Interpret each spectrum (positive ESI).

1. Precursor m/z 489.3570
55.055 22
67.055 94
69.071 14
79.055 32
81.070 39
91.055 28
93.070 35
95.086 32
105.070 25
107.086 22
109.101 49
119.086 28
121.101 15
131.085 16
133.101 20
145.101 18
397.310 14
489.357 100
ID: The ion is C30H49O5+. Confidence 1.00. Collision energy 27.5.
Peaks: 55.055: C4H7+ | 67.055: C5H7+ | 69.071: C5H9+ | 79.055: C6H7+ | 81.070: C6H9+ | 91.055: C7H7+ | 93.070: C7H9+ | 95.086: C7H11+ | 105.070: C8H9+ | 107.086: C8H11+ | 109.101: C8H13+ | 119.086: C9H11+ | 121.101: C9H13+ | 131.085: C10H11+ | 133.101: C10H13+ | 145.101: C11H13+ | 397.310: C27H41O2+ | 489.357: C30H49O5+ (precursor)

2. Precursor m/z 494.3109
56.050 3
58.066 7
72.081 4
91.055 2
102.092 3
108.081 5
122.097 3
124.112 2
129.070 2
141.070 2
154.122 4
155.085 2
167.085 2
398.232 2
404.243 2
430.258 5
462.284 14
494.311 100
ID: C27H44NO7+; most likely C27H43NO7 as [M+H]+. No structure assigned. Likely class: Prenol lipids. Confidence 1.00. Collision energy 27.5.
Peaks: 56.050: C3H6N+ | 58.066: C3H8N+ | 72.081: C4H10N+ | 91.055: C7H7+ | 102.092: C5H12NO+ | 108.081: C7H10N+ | 122.097: C8H12N+ | 124.112: C8H14N+ | 129.070: C10H9+ | 141.070: C11H9+ | 154.122: C9H16NO+ | 155.085: C12H11+ | 167.085: C13H11+ | 398.232: C24H32NO4+ | 404.243: C23H34NO5+ | 430.258: C25H36NO5+ | 462.284: C26H40NO6+ | 494.311: C27H44NO7+ (precursor)

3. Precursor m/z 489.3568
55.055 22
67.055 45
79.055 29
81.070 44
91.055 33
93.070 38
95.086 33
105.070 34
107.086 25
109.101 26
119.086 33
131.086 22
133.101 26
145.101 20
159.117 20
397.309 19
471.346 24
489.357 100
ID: The ion is C30H49O5+. Confidence 1.00. Collision energy 27.5.
Peaks: 55.055: C4H7+ | 67.055: C5H7+ | 79.055: C6H7+ | 81.070: C6H9+ | 91.055: C7H7+ | 93.070: C7H9+ | 95.086: C7H11+ | 105.070: C8H9+ | 107.086: C8H11+ | 109.101: C8H13+ | 119.086: C9H11+ | 131.086: C10H11+ | 133.101: C10H13+ | 145.101: C11H13+ | 159.117: C12H15+ | 397.309: C27H41O2+ | 471.346: C30H47O4+ | 489.357: C30H49O5+ (precursor)

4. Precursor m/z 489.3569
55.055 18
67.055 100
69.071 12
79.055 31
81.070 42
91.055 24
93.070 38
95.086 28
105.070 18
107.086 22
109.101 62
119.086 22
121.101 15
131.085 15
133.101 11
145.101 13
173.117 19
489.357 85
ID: The ion is C30H49O5+. Confidence 1.00. Collision energy 27.5.
Peaks: 55.055: C4H7+ | 67.055: C5H7+ | 69.071: C5H9+ | 79.055: C6H7+ | 81.070: C6H9+ | 91.055: C7H7+ | 93.070: C7H9+ | 95.086: C7H11+ | 105.070: C8H9+ | 107.086: C8H11+ | 109.101: C8H13+ | 119.086: C9H11+ | 121.101: C9H13+ | 131.085: C10H11+ | 133.101: C10H13+ | 145.101: C11H13+ | 173.117: C9H17O3+ | 489.357: C30H49O5+ (precursor)

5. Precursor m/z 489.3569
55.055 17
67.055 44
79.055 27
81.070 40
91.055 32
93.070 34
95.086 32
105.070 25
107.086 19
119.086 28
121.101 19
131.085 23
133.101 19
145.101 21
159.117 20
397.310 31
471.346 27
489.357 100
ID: The ion is C30H49O5+. Confidence 1.00. Collision energy 27.5.
Peaks: 55.055: C4H7+ | 67.055: C5H7+ | 79.055: C6H7+ | 81.070: C6H9+ | 91.055: C7H7+ | 93.070: C7H9+ | 95.086: C7H11+ | 105.070: C8H9+ | 107.086: C8H11+ | 119.086: C9H11+ | 121.101: C9H13+ | 131.085: C10H11+ | 133.101: C10H13+ | 145.101: C11H13+ | 159.117: C12H15+ | 397.310: C27H41O2+ | 471.346: C30H47O4+ | 489.357: C30H49O5+ (precursor)

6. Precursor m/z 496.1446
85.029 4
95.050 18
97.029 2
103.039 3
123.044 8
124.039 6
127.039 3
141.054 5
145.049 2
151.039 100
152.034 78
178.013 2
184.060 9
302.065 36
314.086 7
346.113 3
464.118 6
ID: The ion is C22H26NO12+. Confidence 1.00. Collision energy 27.5.
Peaks: 85.029: C4H5O2+ | 95.050: C6H7O+ | 123.044: C7H7O2+ | 124.039: C6H6NO2+ | 141.054: C7H9O3+ | 151.039: C8H7O3+ | 152.034: C7H6NO3+ | 184.060: C8H10NO4+ | 302.065: C15H12NO6+ | 314.086: C13H16NO8+ | 464.118: C21H22NO11+

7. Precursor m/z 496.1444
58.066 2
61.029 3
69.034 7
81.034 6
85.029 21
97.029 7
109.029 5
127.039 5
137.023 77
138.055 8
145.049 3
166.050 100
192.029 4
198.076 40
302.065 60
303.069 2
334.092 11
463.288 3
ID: The ion is C22H26NO12+. Likely class: Organooxygen compounds. Confidence 1.00. Collision energy 27.5.
Peaks: 69.034: C4H5O+ | 81.034: C5H5O+ | 85.029: C4H5O2+ | 97.029: C5H5O2+ | 109.029: C6H5O2+ | 127.039: C6H7O3+ | 137.023: C7H5O3+ | 138.055: C7H8NO2+ | 166.050: C8H8NO3+ | 198.076: C9H12NO4+ | 302.065: C15H12NO6+ | 334.092: C16H16NO7+

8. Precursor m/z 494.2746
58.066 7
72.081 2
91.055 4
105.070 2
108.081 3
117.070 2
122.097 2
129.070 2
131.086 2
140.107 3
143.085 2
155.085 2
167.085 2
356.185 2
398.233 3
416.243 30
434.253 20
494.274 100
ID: C26H40NO8+; most likely C26H39NO8 as [M+H]+. No structure assigned. Likely class: Prenol lipids. Confidence 0.99. Collision energy 27.5.
Peaks: 58.066: C3H8N+ | 72.081: C4H10N+ | 91.055: C7H7+ | 105.070: C8H9+ | 108.081: C7H10N+ | 117.070: C9H9+ | 122.097: C8H12N+ | 129.070: C10H9+ | 131.086: C10H11+ | 140.107: C8H14NO+ | 143.085: C11H11+ | 155.085: C12H11+ | 167.085: C13H11+ | 398.233: C24H32NO4+ | 416.243: C24H34NO5+ | 434.253: C24H36NO6+ | 494.274: C26H40NO8+ (precursor)

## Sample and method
Species named by the depositors: Aconitum carmichaelii
Acquired on: Q Exactive
Data set: Reference metabolome of Aconitum carmichaelii, several tissues, redundant spectra removed
